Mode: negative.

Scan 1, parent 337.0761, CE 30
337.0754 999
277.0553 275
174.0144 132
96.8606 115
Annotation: Ion formula C12H17O11-; adduct and structure open. Class: Fatty Acyls. (p = 0.92).
Assigned peaks: m/z 174.0144 C6H6O6-• | m/z 277.0553 C10H13O9- (C2H4O2 lost) | m/z 337.0754 precursor

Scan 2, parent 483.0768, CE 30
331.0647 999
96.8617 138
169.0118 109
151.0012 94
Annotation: Ion C20H19O14-, likely [M-H]- of C20H20O14; structure open. (p = 0.90).
Assigned peaks: m/z 169.0118 C7H5O5- | m/z 331.0647 C13H15O10- (C7H4O4 lost)
Candidates for C20H20O14 [M-H]-, with the chance of each: O=C(OC1C(O)OC(CO)C(O)C1OC(=O)c1cc(O)c(O)c(O)c1)c1cc(O)c(O)c(O)c1 0.23 | 2,3-di-O-galloyl--d-glucose, O=CC(OC(=O)c1cc(O)c(O)c(O)c1)C(OC(=O)c1cc(O)c(O)c(O)c1)C(O)C(O)CO 0.05 | O=C(Oc1c(O)cc(C(=O)OC2COC(O)C(O)(CO)C2O)cc1O)c1cc(O)c(O)c(O)c1 0.04 | O=C(Oc1cc(C(=O)OC2OC(CO)C(O)C(O)C2O)cc(O)c1O)c1cc(O)c(O)c(O)c1 0.03 | something else 0.65

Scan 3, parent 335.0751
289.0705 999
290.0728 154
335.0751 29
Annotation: Ion formula C16H15O8-; adduct and structure open. (p = 1.00).
Assigned peaks: m/z 289.0705 C15H13O6- (CH2O2 lost) | m/z 335.0751 precursor

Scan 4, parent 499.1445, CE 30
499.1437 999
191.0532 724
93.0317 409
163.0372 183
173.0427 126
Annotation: Ion C22H27O13-, likely [M-H]- of C22H28O13; structure open. (p = 0.99).
Assigned peaks: m/z 163.0372 C9H7O3- | m/z 173.0427 C7H9O5- | m/z 191.0532 C7H11O6- | m/z 499.1437 precursor

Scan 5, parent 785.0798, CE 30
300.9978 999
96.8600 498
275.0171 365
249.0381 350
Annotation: Ion C34H25O22-, likely [M-H]- of C34H26O22; structure open. Class: Tannins. (p = 0.91).
Assigned peaks: m/z 249.0381 C12H9O6- | m/z 275.0171 C13H7O7-
Candidates for C34H26O22 [M-H]-, with the chance of each: Tellimagrandin I, O=CC(OC(=O)c1cc(O)c(O)c(O)c1)C(OC(=O)c1cc(O)c(O)c(O)c1)C1OC(=O)c2cc(O)c(O)c(O)c2-c2c(cc(O)c(O)c2O)C(=O)OCC1O 0.22 | Pedunculagin II (Digalloyl-HHDP-hex), O=C(OC1OC2COC(=O)c3cc(O)c(O)c(O)c3-c3c(cc(O)c(O)c3O)C(=O)OC2C(OC(=O)c2cc(O)c(O)c(O)c2)C1O)c1cc(O)c(O)c(O)c1 0.07 | Tercatain, O=C(OC1OC2COC(=O)c3cc(O)c(O)c(O)c3-c3c(cc(O)c(O)c3O)C(=O)OC(C1O)C2OC(=O)c1cc(O)c(O)c(O)c1)c1cc(O)c(O)c(O)c1 0.04 | something else 0.67

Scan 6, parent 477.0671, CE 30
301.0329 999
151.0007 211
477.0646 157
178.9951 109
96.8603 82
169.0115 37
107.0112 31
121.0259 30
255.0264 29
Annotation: Level 2: Quercetin-3-O-glucuronide | C21H18O13 | [M-H]- | O=C(O)C1OC(Oc2c(-c3ccc(O)c(O)c3)oc3cc(O)cc(O)c3c2=O)C(O)C(O)C1O Isomers are not excluded. Compound class: Phenylpropanoids and polyketides > Flavonoids. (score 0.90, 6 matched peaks).
Assigned peaks: m/z 301.0329 C15H9O7- (C6H8O6 lost) | m/z 477.0646 precursor

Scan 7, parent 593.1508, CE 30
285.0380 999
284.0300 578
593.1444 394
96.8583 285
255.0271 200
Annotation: Ion formula C27H29O15-; adduct and structure open. Class: Flavonoids. (p = 0.98).
Assigned peaks: m/z 284.0300 C15H8O6-• | m/z 285.0380 C15H9O6- | m/z 593.1444 precursor
Candidates for C27H30O15 [M-H]-, with the chance of each: CC1OC(OC2C(Oc3c(-c4ccc(O)c(O)c4)oc4cccc(O)c4c3=O)OC(CO)C(O)C2O)C(O)C(O)C1O 0.07 | kaempferol-3-O-rutinoside, CC1OC(OCC2OC(Oc3c(-c4ccc(O)cc4)oc4cc(O)cc(O)c4c3=O)C(O)C(O)C2O)C(O)C(O)C1O 0.06 | something else 0.87

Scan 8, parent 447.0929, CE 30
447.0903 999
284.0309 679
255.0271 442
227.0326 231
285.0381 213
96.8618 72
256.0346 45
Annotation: C21H20O11, seen as [M-H]-. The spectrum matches Kaempferol-3-O-glucoside, O=c1c(OC2OC(CO)C(O)C(O)C2O)c(-c2ccc(O)cc2)oc2cc(O)cc(O)c12 (MSI level 2). Isomers are not excluded. Belongs to Flavonoids. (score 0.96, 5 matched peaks).
Assigned peaks: m/z 227.0326 C13H7O4- | m/z 284.0309 C15H8O6-• | m/z 285.0381 C15H9O6- (C6H10O5 lost) | m/z 447.0903 precursor

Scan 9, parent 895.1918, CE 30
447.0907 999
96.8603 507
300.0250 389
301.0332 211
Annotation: Ion formula C42H39O22-; adduct and structure open. (p = 0.97).
Assigned peaks: m/z 300.0250 C15H8O7-• | m/z 301.0332 C15H9O7- | m/z 447.0907 C21H19O11-

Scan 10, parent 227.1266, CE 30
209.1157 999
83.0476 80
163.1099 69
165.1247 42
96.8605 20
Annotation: Ion C12H19O4-, likely [M-H]- of C12H20O4; structure open. (p = 0.99).
Assigned peaks: m/z 209.1157 C12H17O3- (H2O lost)
